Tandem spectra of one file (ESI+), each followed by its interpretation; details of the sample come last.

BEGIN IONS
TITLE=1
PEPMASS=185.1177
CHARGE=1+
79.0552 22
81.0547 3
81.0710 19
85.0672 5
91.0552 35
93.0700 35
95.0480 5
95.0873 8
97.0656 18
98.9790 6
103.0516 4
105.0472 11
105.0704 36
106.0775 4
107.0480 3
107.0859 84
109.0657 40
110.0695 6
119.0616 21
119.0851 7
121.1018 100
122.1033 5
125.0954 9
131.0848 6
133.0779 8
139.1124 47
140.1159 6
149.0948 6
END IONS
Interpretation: C10H17O3+; most likely C10H16O3 as [M+H]+. No structure assigned. Retention 4.1 min.
Peaks: 79.0552: C6H7+ | 81.0710: C6H9+ | 91.0552: C7H7+ (loss of C3H10O3) | 93.0700: C7H9+ (loss of C3H8O3) | 97.0656: C6H9O+ (loss of C4H8O2) | 105.0704: C8H9+ (loss of C2H8O3) | 107.0859: C8H11+ (loss of C2H6O3) | 109.0657: C7H9O+ (loss of C3H8O2) | 119.0851: C9H11+ (loss of CH6O3) | 139.1124: C9H15O+ (loss of CH2O2)

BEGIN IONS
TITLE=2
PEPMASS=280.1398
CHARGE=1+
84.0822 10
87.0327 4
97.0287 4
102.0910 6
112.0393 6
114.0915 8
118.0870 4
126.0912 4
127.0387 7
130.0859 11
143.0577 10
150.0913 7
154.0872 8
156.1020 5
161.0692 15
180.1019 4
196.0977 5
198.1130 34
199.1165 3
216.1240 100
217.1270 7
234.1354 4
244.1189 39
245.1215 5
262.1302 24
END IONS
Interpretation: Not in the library, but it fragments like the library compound (CC(C)(C)C(N)C(=O)OCC(=O)C(O)C(O)C(O)CO) offset by -14.0157 = -CH2. (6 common, 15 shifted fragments) That gives C11H21NO7 ([M+H]+). Treat the relationship as a lead only. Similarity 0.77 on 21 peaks. Retention 0.3 min.
Peaks: 97.0287: C5H5O2+ | 102.0910: C5H12NO+ | 114.0915: C6H12NO+ | 118.0870: C5H12NO2+ | 130.0859: C6H12NO2+ | 150.0913: C9H12NO+ | 154.0872: C8H12NO2+ | 156.1020: C8H14NO2+ | 196.0977: C10H14NO3+ (loss of CH8O4) | 198.1130: C10H16NO3+ (loss of CH6O4) | 216.1240: C10H18NO4+ (loss of CH2O2 + H2O) | 234.1354: C10H20NO5+ (loss of CH2O2) | 244.1189: C11H18NO5+ (loss of 2 H2O) | 262.1302: C11H20NO6+ (loss of H2O)

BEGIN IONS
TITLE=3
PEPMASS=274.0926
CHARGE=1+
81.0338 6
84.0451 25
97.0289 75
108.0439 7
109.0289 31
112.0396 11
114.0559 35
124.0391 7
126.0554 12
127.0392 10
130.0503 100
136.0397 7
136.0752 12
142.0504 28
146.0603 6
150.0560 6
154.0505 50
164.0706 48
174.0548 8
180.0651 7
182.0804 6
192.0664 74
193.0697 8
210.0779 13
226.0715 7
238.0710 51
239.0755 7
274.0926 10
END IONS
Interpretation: C11H16NO7+; most likely C11H15NO7 as [M+H]+. No structure assigned. Class: Carboxylic acids and derivatives. Retention 0.3 min.
Peaks: 81.0338: C5H5O+ | 84.0451: C4H6NO+ | 97.0289: C5H5O2+ | 108.0439: C6H6NO+ | 109.0289: C6H5O2+ | 112.0396: C5H6NO2+ | 114.0559: C5H8NO2+ | 124.0391: C6H6NO2+ | 126.0554: C6H8NO2+ | 127.0392: C6H7O3+ | 130.0503: C5H8NO3+ | 136.0397: C7H6NO2+ | 136.0752: C8H10NO+ | 142.0504: C6H8NO3+ | 146.0603: C9H8NO+ | 150.0560: C8H8NO2+ | 154.0505: C7H8NO3+ | 164.0706: C9H10NO2+ | 174.0548: C10H8NO2+ | 180.0651: C9H10NO3+ (loss of C2H6O4) | 192.0664: C10H10NO3+ (loss of CH6O4) | 226.0715: C10H12NO5+ (loss of CH4O2) | 238.0710: C11H12NO5+ (loss of 2 H2O) | 274.0926: C11H16NO7+ precursor
Possible structures for C11H17NO8 [M+H-H2O]+ (probability): O=C(O)C1CCC(=O)N1CC1(O)OCC(O)C(O)C1O 8% | N-Fructosyl pyroglutamate, O=C(O)C1CCC(=O)N1CC1(O)OC(CO)C(O)C1O 7% | something else 85%

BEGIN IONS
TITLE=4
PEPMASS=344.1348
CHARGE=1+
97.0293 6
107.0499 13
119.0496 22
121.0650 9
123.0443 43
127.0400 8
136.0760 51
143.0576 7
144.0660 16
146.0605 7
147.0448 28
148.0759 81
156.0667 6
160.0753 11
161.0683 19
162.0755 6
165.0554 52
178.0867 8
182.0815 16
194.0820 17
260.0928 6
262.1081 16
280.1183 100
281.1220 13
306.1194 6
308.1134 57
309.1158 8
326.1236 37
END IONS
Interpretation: Composition C15H22NO8+; not identified further. Class: Carboxylic acids and derivatives. Retention 0.4 min.
Peaks: 97.0293: C5H5O2+ | 107.0499: C7H7O+ | 119.0496: C8H7O+ | 121.0650: C8H9O+ | 123.0443: C7H7O2+ | 127.0400: C6H7O3+ | 136.0760: C8H10NO+ | 144.0660: C6H10NO3+ | 146.0605: C9H8NO+ | 147.0448: C9H7O2+ | 148.0759: C9H10NO+ | 156.0667: C7H10NO3+ | 160.0753: C10H10NO+ | 165.0554: C9H9O3+ | 178.0867: C10H12NO2+ | 182.0815: C9H12NO3+ | 194.0820: C10H12NO3+ | 260.0928: C14H14NO4+ (loss of CH8O4) | 262.1081: C14H16NO4+ (loss of CH6O4) | 280.1183: C14H18NO5+ (loss of CH2O2 + H2O) | 306.1194: C12H20NO8+ (loss of C3H2) | 308.1134: C15H18NO6+ (loss of 2 H2O) | 326.1236: C15H20NO7+ (loss of H2O)

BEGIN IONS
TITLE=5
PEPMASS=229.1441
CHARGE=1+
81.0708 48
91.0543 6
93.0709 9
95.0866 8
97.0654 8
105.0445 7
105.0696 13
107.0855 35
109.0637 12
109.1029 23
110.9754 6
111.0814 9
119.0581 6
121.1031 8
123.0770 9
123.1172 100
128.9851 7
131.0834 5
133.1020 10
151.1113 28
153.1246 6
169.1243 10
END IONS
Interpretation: C12H21O4+; most likely C12H20O4 as [M+H]+. No structure assigned. Retention 3.5 min.
Peaks: 81.0708: C6H9+ | 91.0543: C7H7+ | 93.0709: C7H9+ | 95.0866: C7H11+ | 97.0654: C6H9O+ | 105.0696: C8H9+ | 107.0855: C8H11+ | 111.0814: C7H11O+

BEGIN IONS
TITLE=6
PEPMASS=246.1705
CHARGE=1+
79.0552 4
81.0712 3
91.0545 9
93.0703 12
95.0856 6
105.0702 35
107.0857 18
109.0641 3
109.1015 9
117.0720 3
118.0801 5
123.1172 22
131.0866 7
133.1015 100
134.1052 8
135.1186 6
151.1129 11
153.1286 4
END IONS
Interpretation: C12H24NO4+; most likely C12H20O4 as [M+NH4]+. No structure assigned. Retention 4.2 min.
Peaks: 91.0545: C7H7+ | 93.0703: C7H9+ | 95.0856: C7H11+ | 105.0702: C8H9+ | 107.0857: C8H11+ | 109.1015: C8H13+ | 131.0866: C10H11+

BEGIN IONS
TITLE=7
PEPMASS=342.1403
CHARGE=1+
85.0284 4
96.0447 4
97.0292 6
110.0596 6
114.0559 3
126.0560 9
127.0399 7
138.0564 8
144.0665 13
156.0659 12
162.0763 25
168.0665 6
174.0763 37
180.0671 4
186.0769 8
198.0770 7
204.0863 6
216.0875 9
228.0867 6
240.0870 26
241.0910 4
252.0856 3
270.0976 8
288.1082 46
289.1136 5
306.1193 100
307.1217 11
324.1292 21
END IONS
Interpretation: C12H24NO10+; most likely C12H23NO10 as [M+H]+. No structure assigned. Retention 0.2 min.
Peaks: 97.0292: C5H5O2+ | 110.0596: C6H8NO+ | 126.0560: C6H8NO2+ | 127.0399: C6H7O3+ | 144.0665: C6H10NO3+ | 156.0659: C7H10NO3+ | 162.0763: C6H12NO4+ | 168.0665: C8H10NO3+ | 174.0763: C7H12NO4+ | 186.0769: C8H12NO4+ | 198.0770: C9H12NO4+ | 216.0875: C9H14NO5+ | 228.0867: C10H14NO5+ | 240.0870: C11H14NO5+ | 270.0976: C12H16NO6+ (loss of H8O4) | 288.1082: C12H18NO7+ (loss of 3 H2O) | 306.1193: C12H20NO8+ (loss of 2 H2O) | 324.1292: C12H22NO9+ (loss of H2O)

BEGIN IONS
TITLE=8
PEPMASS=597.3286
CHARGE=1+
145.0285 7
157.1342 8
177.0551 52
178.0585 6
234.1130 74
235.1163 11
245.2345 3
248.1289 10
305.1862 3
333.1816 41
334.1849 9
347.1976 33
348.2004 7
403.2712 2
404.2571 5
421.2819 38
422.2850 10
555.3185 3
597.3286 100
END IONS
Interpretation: C32H45N4O7+; most likely C32H44N4O7 as [M+H]+. No structure assigned. Retention 4.0 min.
Peaks: 145.0285: C9H5O2+ | 157.1342: C8H17N2O+ | 177.0551: C10H9O3+ | 234.1130: C13H16NO3+ | 248.1289: C14H18NO3+ | 333.1816: C18H25N2O4+ | 347.1976: C19H27N2O4+ | 421.2819: C22H37N4O4+ | 597.3286: C32H45N4O7+ precursor
Possible structures for C32H44N4O7 [M+H]+ (probability): COc1cc(C=CC(=O)NCCCNCCCCN(CCCNC(C)=O)C(=O)C=Cc2ccc(O)c(OC)c2)ccc1O (in silico) 7% | COc1cc(C=CC(=O)NCCCNCCCCN(CCCNC(=O)C=Cc2ccc(O)c(OC)c2)C(C)=O)ccc1O (in silico) 5% | something else 88%

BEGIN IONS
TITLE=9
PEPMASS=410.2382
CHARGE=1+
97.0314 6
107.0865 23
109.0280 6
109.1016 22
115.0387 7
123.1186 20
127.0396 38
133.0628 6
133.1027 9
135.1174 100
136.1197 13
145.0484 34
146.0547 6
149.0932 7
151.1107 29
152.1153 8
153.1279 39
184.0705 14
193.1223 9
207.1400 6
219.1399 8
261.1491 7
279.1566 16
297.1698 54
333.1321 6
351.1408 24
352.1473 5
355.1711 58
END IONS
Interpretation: C18H36NO9+; most likely C18H32O9 as [M+NH4]+. No structure assigned. Retention 3.6 min.
Peaks: 107.0865: C8H11+ | 109.0280: C6H5O2+ | 109.1016: C8H13+ | 115.0387: C5H7O3+ | 127.0396: C6H7O3+ | 193.1223: C12H17O2+ | 261.1491: C16H21O3+ | 297.1698: C16H25O5+

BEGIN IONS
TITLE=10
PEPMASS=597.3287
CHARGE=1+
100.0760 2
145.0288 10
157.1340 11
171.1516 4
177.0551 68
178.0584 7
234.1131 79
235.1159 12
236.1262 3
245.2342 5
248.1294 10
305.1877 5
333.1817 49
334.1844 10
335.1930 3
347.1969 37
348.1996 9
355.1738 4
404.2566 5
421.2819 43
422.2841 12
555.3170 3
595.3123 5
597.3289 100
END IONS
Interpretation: C32H45N4O7+; most likely C32H44N4O7 as [M+H]+. No structure assigned. Retention 3.9 min.
Peaks: 145.0288: C9H5O2+ | 157.1340: C8H17N2O+ | 177.0551: C10H9O3+ | 234.1131: C13H16NO3+ | 245.2342: C12H29N4O+ | 248.1294: C14H18NO3+ | 305.1877: C17H25N2O3+ | 333.1817: C18H25N2O4+ | 335.1930: C13H27N4O6+ | 347.1969: C19H27N2O4+ | 404.2566: C22H34N3O4+ | 421.2819: C22H37N4O4+ | 597.3289: C32H45N4O7+ precursor
Possible structures for C32H44N4O7 [M+H]+ (probability): COc1cc(C=CC(=O)NCCCNCCCCN(CCCNC(C)=O)C(=O)C=Cc2ccc(O)c(OC)c2)ccc1O (in silico) 7% | COc1cc(C=CC(=O)NCCCNCCCCN(CCCNC(=O)C=Cc2ccc(O)c(OC)c2)C(C)=O)ccc1O (in silico) 5% | something else 88%

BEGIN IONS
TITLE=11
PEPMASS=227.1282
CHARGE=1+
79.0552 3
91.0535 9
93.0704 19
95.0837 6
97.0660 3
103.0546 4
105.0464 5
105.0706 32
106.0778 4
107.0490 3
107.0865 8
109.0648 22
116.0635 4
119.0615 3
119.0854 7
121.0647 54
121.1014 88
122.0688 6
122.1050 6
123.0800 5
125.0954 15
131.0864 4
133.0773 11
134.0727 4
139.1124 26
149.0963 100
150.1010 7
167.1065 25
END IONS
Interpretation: C12H19O4+; most likely C12H18O4 as [M+H]+. No structure assigned. Retention 4.0 min.
Peaks: 91.0535: C7H7+ | 93.0704: C7H9+ | 105.0706: C8H9+ | 107.0865: C8H11+ | 109.0648: C7H9O+ | 119.0854: C9H11+ | 121.0647: C8H9O+ | 123.0800: C8H11O+ | 131.0864: C10H11+ (loss of C2H8O4) | 139.1124: C9H15O+ (loss of C3H4O3) | 149.0963: C10H13O+ (loss of C2H6O3) | 167.1065: C10H15O2+ (loss of C2H4O2)

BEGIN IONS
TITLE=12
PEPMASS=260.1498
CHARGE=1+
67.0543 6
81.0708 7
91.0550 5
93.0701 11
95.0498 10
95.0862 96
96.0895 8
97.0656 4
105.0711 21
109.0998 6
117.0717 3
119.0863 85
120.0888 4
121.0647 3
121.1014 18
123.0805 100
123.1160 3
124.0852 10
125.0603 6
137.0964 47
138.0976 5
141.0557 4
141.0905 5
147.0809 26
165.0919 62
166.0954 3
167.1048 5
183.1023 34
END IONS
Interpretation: C12H22NO5+; most likely C12H18O5 as [M+NH4]+. No structure assigned. Retention 3.8 min.
Peaks: 67.0543: C5H7+ | 81.0708: C6H9+ | 91.0550: C7H7+ | 93.0701: C7H9+ | 95.0498: C6H7O+ | 95.0862: C7H11+ | 105.0711: C8H9+ | 119.0863: C9H11+ | 123.0805: C8H11O+ | 125.0603: C7H9O2+ | 137.0964: C9H13O+ | 141.0557: C7H9O3+ | 141.0905: C8H13O2+ | 147.0809: C10H11O+ | 165.0919: C10H13O2+ (loss of C2H9NO3) | 183.1023: C10H15O3+ (loss of C2H7NO2)

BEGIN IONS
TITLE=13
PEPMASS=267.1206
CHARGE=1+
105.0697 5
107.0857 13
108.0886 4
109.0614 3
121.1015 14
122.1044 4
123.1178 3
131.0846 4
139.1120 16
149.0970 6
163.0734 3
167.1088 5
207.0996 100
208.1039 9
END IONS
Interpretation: C12H20NaO5+; most likely C12H20O5 as [M+Na]+. No structure assigned. Retention 4.0 min.
Peaks: 105.0697: C8H9+ | 107.0857: C8H11+ | 139.1120: C9H15O+ | 149.0970: C10H13O+ | 207.0996: C10H16NaO3+ (loss of C2H4O2)

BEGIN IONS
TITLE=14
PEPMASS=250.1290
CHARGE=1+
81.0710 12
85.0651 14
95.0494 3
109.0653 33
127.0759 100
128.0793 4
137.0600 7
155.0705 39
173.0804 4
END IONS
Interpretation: C10H20NO6+; most likely C10H16O6 as [M+NH4]+. No structure assigned. Retention 3.3 min.
Peaks: 81.0710: C6H9+ | 85.0651: C5H9O+ | 109.0653: C7H9O+ | 127.0759: C7H11O2+ | 137.0600: C8H9O2+ | 155.0705: C8H11O3+ (loss of C2H9NO3) | 173.0804: C8H13O4+ (loss of C2H7NO2)
Possible structures for C10H16O6 [M+NH4]+ (probability): 4-acetyloxyoctanedioic acid, CC(=O)OC(CCCC(=O)O)CCC(=O)O 10% | something else 90%

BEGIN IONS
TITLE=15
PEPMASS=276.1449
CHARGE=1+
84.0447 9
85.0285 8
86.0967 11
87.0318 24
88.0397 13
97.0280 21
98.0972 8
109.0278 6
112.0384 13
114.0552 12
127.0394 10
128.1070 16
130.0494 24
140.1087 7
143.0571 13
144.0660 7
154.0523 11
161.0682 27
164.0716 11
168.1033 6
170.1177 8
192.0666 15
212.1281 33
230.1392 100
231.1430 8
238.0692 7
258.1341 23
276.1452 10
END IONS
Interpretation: Composition C12H22NO6+; not identified further. Class: Carboxylic acids and derivatives. Retention 0.4 min.
Peaks: 84.0447: C4H6NO+ | 85.0285: C4H5O2+ | 86.0967: C5H12N+ | 88.0397: C3H6NO2+ | 97.0280: C5H5O2+ | 98.0972: C6H12N+ | 109.0278: C6H5O2+ | 114.0552: C5H8NO2+ | 127.0394: C6H7O3+ | 128.1070: C7H14NO+ | 130.0494: C5H8NO3+ | 144.0660: C6H10NO3+ | 164.0716: C9H10NO2+ | 168.1033: C9H14NO2+ | 170.1177: C9H16NO2+ | 192.0666: C10H10NO3+ (loss of C2H12O3) | 212.1281: C11H18NO3+ (loss of CH2O2 + H2O) | 230.1392: C11H20NO4+ (loss of CH2O2) | 258.1341: C12H20NO5+ (loss of H2O) | 276.1452: C12H22NO6+ precursor

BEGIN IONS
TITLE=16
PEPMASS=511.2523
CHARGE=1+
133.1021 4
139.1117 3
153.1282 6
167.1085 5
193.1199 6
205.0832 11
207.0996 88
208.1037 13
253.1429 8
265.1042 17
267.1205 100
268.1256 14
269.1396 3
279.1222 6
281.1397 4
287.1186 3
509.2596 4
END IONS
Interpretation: Composition C24H40NaO10+; not identified further. Retention 4.2 min.
Peaks: 193.1199: C10H18NaO2+ | 205.0832: C10H14NaO3+ | 207.0996: C10H16NaO3+ | 253.1429: C12H22NaO4+ | 265.1042: C12H18NaO5+ | 267.1205: C12H20NaO5+ | 279.1222: C13H20NaO5+

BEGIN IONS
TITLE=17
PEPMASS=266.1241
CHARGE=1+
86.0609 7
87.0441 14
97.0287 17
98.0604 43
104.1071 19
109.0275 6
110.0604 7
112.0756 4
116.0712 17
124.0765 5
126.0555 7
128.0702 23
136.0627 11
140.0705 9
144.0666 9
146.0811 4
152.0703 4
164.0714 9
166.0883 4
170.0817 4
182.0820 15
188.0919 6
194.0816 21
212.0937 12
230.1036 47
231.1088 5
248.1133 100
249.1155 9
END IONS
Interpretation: C10H20NO7+; most likely C10H19NO7 as [M+H]+. No structure assigned. Class: Carboxylic acids and derivatives. Retention 0.3 min.
Peaks: 86.0609: C4H8NO+ | 87.0441: C4H7O2+ | 97.0287: C5H5O2+ | 98.0604: C5H8NO+ | 104.1071: C5H14NO+ | 110.0604: C6H8NO+ | 112.0756: C6H10NO+ | 116.0712: C5H10NO2+ | 124.0765: C7H10NO+ | 126.0555: C6H8NO2+ | 128.0702: C6H10NO2+ | 140.0705: C7H10NO2+ | 144.0666: C6H10NO3+ | 146.0811: C6H12NO3+ | 152.0703: C8H10NO2+ | 164.0714: C9H10NO2+ | 170.0817: C8H12NO3+ (loss of C2H8O4) | 182.0820: C9H12NO3+ (loss of CH8O4) | 188.0919: C8H14NO4+ (loss of C2H6O3) | 194.0816: C10H12NO3+ (loss of H8O4) | 230.1036: C10H16NO5+ (loss of 2 H2O) | 248.1133: C10H18NO6+ (loss of H2O)
Possible structures for C10H19NO7 [M+H]+ (probability): 1-[(3-carboxypropyl)amino]-1-deoxy-fructofuranose, O=C(O)CCCNCC1(O)OC(CO)C(O)C1O 30% | O=C(O)CCCNCC1(O)OCC(O)C(O)C1O 9% | O=C(O)CCCNC1C(O)OC(CO)C(O)C1O 6% | O=C(O)CCCNCC(=O)C(O)C(O)C(O)CO 4% | O=C(O)CCCNCC1OC(O)(CO)C(O)C1O 3% | something else 48%

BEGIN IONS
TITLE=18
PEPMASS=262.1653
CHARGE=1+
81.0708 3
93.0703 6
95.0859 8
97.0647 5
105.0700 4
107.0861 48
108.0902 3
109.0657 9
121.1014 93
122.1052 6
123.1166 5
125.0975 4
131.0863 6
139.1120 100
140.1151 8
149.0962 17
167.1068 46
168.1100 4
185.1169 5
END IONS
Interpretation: C12H24NO5+; most likely C12H20O5 as [M+NH4]+. No structure assigned. Retention 4.1 min.
Peaks: 93.0703: C7H9+ | 95.0859: C7H11+ | 97.0647: C6H9O+ | 105.0700: C8H9+ | 107.0861: C8H11+ | 109.0657: C7H9O+ | 131.0863: C10H11+ | 139.1120: C9H15O+ | 149.0962: C10H13O+ | 167.1068: C10H15O2+ (loss of C2H9NO3) | 185.1169: C10H17O3+ (loss of C2H7NO2)

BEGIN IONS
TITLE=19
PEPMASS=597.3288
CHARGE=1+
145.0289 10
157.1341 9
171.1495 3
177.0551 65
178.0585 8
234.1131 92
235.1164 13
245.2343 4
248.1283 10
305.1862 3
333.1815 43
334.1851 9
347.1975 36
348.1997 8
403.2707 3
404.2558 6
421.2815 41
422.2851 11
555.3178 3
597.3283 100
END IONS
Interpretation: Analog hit: Di-feruloyl-spermidine | COc1cc(C=CC(=O)NCCCCNCCCNC(=O)C=Cc2ccc(O)c(OC)c2)ccc1O | [M+H]+ | delta +99.0684 | +C5H9NO. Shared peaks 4, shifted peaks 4. Ion C32H45N4O7+, neutral C32H44N4O7. Treat the relationship as a lead only. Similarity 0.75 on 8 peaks. Retention 4.0 min.
Peaks: 145.0289: C9H5O2+ | 177.0551: C10H9O3+ | 234.1131: C13H16NO3+ | 245.2343: C12H29N4O+ | 305.1862: C17H25N2O3+ | 333.1815: C18H25N2O4+ | 404.2558: C22H34N3O4+ | 421.2815: C22H37N4O4+ | 597.3283: C32H45N4O7+ precursor

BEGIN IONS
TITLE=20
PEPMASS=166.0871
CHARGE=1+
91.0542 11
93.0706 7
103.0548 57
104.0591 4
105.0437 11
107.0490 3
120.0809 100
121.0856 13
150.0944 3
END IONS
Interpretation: Phenylalanine, C9H11NO2, [M+H]+, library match (level 2). SMILES NC(Cc1ccccc1)C(=O)O. (Carboxylic acids and derivatives). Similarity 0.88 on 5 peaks. Retention 0.5 min.
Peaks: 91.0542: C7H7+ benzyl/tropylium | 93.0706: C7H9+ from *Cc1ccccc1 | 103.0548: C8H7+ (loss of CH5NO2) | 120.0809: C8H10N+ phenylalanine immonium

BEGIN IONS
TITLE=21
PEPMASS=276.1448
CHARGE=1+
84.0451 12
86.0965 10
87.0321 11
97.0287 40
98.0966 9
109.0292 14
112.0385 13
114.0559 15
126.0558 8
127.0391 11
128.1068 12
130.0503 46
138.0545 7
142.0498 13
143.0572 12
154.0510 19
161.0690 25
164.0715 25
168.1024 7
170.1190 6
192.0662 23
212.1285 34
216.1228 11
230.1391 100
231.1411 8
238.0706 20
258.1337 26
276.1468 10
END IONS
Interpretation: Composition C12H22NO6+; not identified further. Class: Carboxylic acids and derivatives. Retention 0.4 min.
Peaks: 84.0451: C4H6NO+ | 86.0965: C5H12N+ | 97.0287: C5H5O2+ | 98.0966: C6H12N+ | 109.0292: C6H5O2+ | 114.0559: C5H8NO2+ | 126.0558: C6H8NO2+ | 127.0391: C6H7O3+ | 128.1068: C7H14NO+ | 130.0503: C5H8NO3+ | 138.0545: C7H8NO2+ | 142.0498: C6H8NO3+ | 164.0715: C9H10NO2+ | 168.1024: C9H14NO2+ | 170.1190: C9H16NO2+ | 192.0662: C10H10NO3+ (loss of C2H12O3) | 212.1285: C11H18NO3+ (loss of CH2O2 + H2O) | 216.1228: C10H18NO4+ (loss of C2H4O2) | 230.1391: C11H20NO4+ (loss of CH2O2) | 258.1337: C12H20NO5+ (loss of H2O) | 276.1468: C12H22NO6+ precursor
Possible structures for C12H23NO7 [M+H-H2O]+ (probability): CC(C)CC(NCC(=O)C(O)C(O)C(O)CO)C(=O)O 17% | CC(C)CC(NC(C=O)C(O)C(O)C(O)CO)C(=O)O 16% | something else 67%

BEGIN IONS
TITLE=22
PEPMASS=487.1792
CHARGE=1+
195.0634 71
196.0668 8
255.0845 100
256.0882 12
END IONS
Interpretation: C20H32NaO12+; most likely C10H16O6 as [2M+Na]+. No structure assigned. This ion alone may not settle the call. Retention 3.3 min.
Peaks: 195.0634: C8H12NaO4+ | 255.0845: C10H16NaO6+

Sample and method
Source given for the study: food metagenome
MS platform: maXis
Study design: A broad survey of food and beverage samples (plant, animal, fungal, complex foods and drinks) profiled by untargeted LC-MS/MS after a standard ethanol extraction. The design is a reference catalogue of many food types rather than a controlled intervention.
Extract: ethanol-water (19:1)
Setting: solid material, frozen
Material: Cardamom_dried
Method: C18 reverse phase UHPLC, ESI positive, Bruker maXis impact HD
Food category: food_source_plant
Title: GFOP - Food - Beverage - Data set 1
MassIVE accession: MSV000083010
